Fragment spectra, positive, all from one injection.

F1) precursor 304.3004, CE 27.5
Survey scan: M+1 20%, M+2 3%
[304.300, 100.0] [C21H38N+ (precursor)] [91.055, 26.6] [C7H7+] [212.238, 26.3] [C14H30N+]
[182.118, 11.4] [58.066, 8.3] [C3H8N+] [66.040, 3.1]
[96.964, 1.7] [82.946, 1.6] [111.117, 1.3] [C8H15+]
[90.977, 1.1] [66.038, 0.9] [59.050, 0.9]
Assignment: Benzododecinium, CCCCCCCCCCCC[N+](C)(C)Cc1ccccc1 or a close isomer (C21H38N, [M]+). Confidence 0.99. It comes off at 13.9 min.
Chance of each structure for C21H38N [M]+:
  0.99 Benzododecinium, CCCCCCCCCCCC[N+](C)(C)Cc1ccccc1
  0.01 something else

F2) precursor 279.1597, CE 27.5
[149.024, 100.0] [C8H5O3+] [209.081, 24.5] [C11H13O4+] [57.071, 22.8] [C4H9+]
[191.071, 17.7] [C11H11O3+] [80.949, 16.4] [95.086, 9.9] [C7H11+]
[81.071, 9.2] [C6H9+] [167.034, 7.3] [C8H7O4+] [121.102, 6.9]
[67.055, 6.7] [C5H7+] [109.102, 6.5] [C8H13+] [107.086, 6.3] [C8H11+]
[71.086, 6.3] [C5H11+] [87.045, 5.3] [C4H7O2+] [93.071, 5.3] [C7H9+]
[101.060, 4.6] [C5H9O2+] [149.096, 4.5] [C10H13O+] [69.071, 4.3] [C5H9+]
[261.222, 3.8] [135.081, 3.4] [135.117, 3.4]
[123.117, 3.3]
Assignment: Ion C16H23O4+, likely [M+H]+ of C16H22O4; structure open. Class: Benzene and substituted derivatives. Confidence 0.96. It comes off at 14.0 min.
Chance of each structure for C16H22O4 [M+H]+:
  0.06 2-O-pentan-2-yl 1-O-propyl benzene-1,2-dicarboxylate, CCCOC(=O)c1ccccc1C(=O)OC(C)CCC
  0.04 Dibutyl phthalate, CCCCOC(=O)c1ccccc1C(=O)OCCCC
  0.03 Diisobutyl phthalate, CC(C)COC(=O)c1ccccc1C(=O)OCC(C)C
  0.87 something else

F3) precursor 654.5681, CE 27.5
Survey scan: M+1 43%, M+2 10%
[409.332, 100.0] [C25H45O4+] [355.285, 85.1] [C21H39O4+] [549.489, 71.3] [C35H65O4+]
[381.301, 64.2] [C23H41O4+] [71.050, 56.8] [C4H7O+] [95.086, 50.7] [C7H11+]
[81.071, 38.4] [C6H9+] [383.316, 36.8] [C23H43O4+] [83.086, 34.6] [C6H11+]
[71.086, 33.0] [C5H11+] [109.102, 32.2] [C8H13+] [57.071, 31.8] [C4H9+]
[135.117, 27.1] [97.102, 26.9] [C7H13+] [89.060, 26.4]
[69.071, 26.4] [C5H9+] [85.102, 20.5] [C6H13+] [121.102, 20.3]
[67.055, 20.0] [C5H7+] [265.253, 19.8] [C18H33O+] [581.244, 19.8]
[123.117, 18.5]
Assignment: Level 3: TG 36:1 | C39H72O6 | [M+NH4]+. Sum composition; the individual chains are not resolved. It comes off at 14.0 min.

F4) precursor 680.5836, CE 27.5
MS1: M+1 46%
[409.332, 100.0] [C25H45O4+] [381.300, 88.3] [C23H41O4+] [435.348, 78.9] [C27H47O4+]
[81.071, 76.1] [C6H9+] [383.316, 73.9] [C23H43O4+] [95.086, 72.4] [C7H11+]
[71.086, 58.5] [C5H11+] [495.267, 56.2] [109.102, 54.4] [C8H13+]
[547.473, 52.0] [C35H63O4+] [83.086, 50.6] [C6H11+] [135.117, 43.7]
[67.055, 42.0] [C5H7+] [99.081, 41.2] [C6H11O+] [551.329, 40.3]
[575.504, 38.3] [C37H67O4+] [71.050, 37.3] [C4H7O+] [121.102, 34.9]
[123.117, 32.0] [97.102, 31.8] [C7H13+] [69.071, 31.3] [C5H9+]
[57.071, 27.7] [C4H9+]
Assignment: triacylglycerol; TG 38:2; C41H74O6; [M+NH4]+. It comes off at 14.0 min.

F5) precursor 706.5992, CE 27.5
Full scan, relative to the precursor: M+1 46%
[409.332, 100.0] [C25H45O4+] [489.395, 95.6] [C31H53O4+] [135.117, 78.1]
[95.086, 73.0] [C7H11+] [81.071, 60.3] [C6H9+] [519.442, 57.0] [C33H59O4+]
[67.055, 47.6] [C5H7+] [109.102, 41.9] [C8H13+] [71.086, 40.9] [C5H11+]
[83.086, 30.9] [C6H11+] [411.348, 26.3] [C25H47O4+] [57.071, 26.0] [C4H9+]
[107.086, 25.4] [C8H11+] [121.102, 25.3] [85.102, 24.0] [C6H13+]
[517.427, 24.0] [C33H57O4+] [183.175, 22.6] [C12H23O+] [93.070, 22.3] [C7H9+]
[123.117, 21.6] [435.348, 21.3] [C27H47O4+] [263.237, 18.7] [C18H31O+]
[69.071, 18.4] [C5H9+]
Assignment: Level 3: TG 40:3 | C43H76O6 | [M+NH4]+. It comes off at 14.0 min.

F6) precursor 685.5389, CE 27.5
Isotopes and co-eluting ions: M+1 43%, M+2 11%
[685.538, 100.0] [C41H74NaO6+ (precursor)] [135.117, 18.9] [89.060, 12.0]
[95.086, 10.9] [C7H11+] [133.086, 10.4] [91.058, 10.3]
[360.030, 9.9] [359.029, 9.8] [81.071, 8.3] [C6H9+]
[403.284, 8.1] [C23H40NaO4+] [381.299, 8.1] [C21H42NaO4+] [575.505, 8.0]
[435.348, 8.0] [409.333, 7.7] [C25H45O4+] [457.329, 7.6]
[96.963, 7.5] [121.102, 7.4] [83.086, 7.3] [C6H11+]
[547.474, 7.1] [431.314, 7.1] [597.487, 6.8] [C37H66NaO4+]
[405.298, 6.7] [C23H42NaO4+]
Assignment: Ion formula probably C41H74NaO6+. It comes off at 14.0 min.

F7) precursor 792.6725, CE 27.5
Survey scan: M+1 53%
[493.390, 100.0] [C30H53O5+] [109.102, 56.4] [C8H13+] [603.536, 32.4] [C39H71O4+]
[67.055, 26.8] [C5H7+] [173.118, 23.8] [C9H17O3+] [95.086, 23.1] [C7H11+]
[265.253, 19.8] [81.071, 17.1] [C6H9+] [83.086, 16.9] [C6H11+]
[69.071, 14.4] [C5H9+] [121.102, 13.4] [97.102, 12.8] [C7H13+]
[135.117, 12.6] [111.117, 7.1] [C8H15+] [123.117, 6.5]
[155.107, 6.3] [C9H15O2+] [149.133, 5.9] [247.242, 5.9]
[57.071, 5.7] [C4H9+] [107.086, 3.9] [119.086, 3.6]
[339.290, 3.6]
Assignment: Ion formula probably C48H90NO7+. It comes off at 14.0 min.

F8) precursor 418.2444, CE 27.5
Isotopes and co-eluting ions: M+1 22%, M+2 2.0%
[201.112, 100.0] [C10H17O4+] [129.055, 36.8] [C6H9O3+] [147.065, 25.5] [C6H11O4+]
[183.102, 25.4] [C10H15O3+] [111.045, 13.1] [C6H7O2+] [171.102, 10.1] [C9H15O3+]
[401.219, 7.9] [C20H33O8+] [255.159, 7.7] [C14H23O4+] [329.160, 6.5]
[101.060, 6.3] [C5H9O2+] [80.949, 5.5] [261.170, 4.9] [C13H25O5+]
[55.055, 3.9] [89.060, 3.4] [164.921, 3.1]
Assignment: Composition C20H36NO8+; not identified further. Confidence 1.00. It comes off at 14.0 min.

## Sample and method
Organism: Homo sapiens
Instrument: Thermo Q Exactive Orbitrap
Preparation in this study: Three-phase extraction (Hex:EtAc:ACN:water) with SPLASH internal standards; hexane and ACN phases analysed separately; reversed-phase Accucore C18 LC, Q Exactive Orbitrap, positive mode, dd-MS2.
Sample: extract: hexane phase (neutral lipids); material: adipose tissue; clinical group: healthy; chromatography: Reversed phase; Thermo Accucore C18 (150 x 2.1mm,2.6um); sample source: Abdominal WAT
Data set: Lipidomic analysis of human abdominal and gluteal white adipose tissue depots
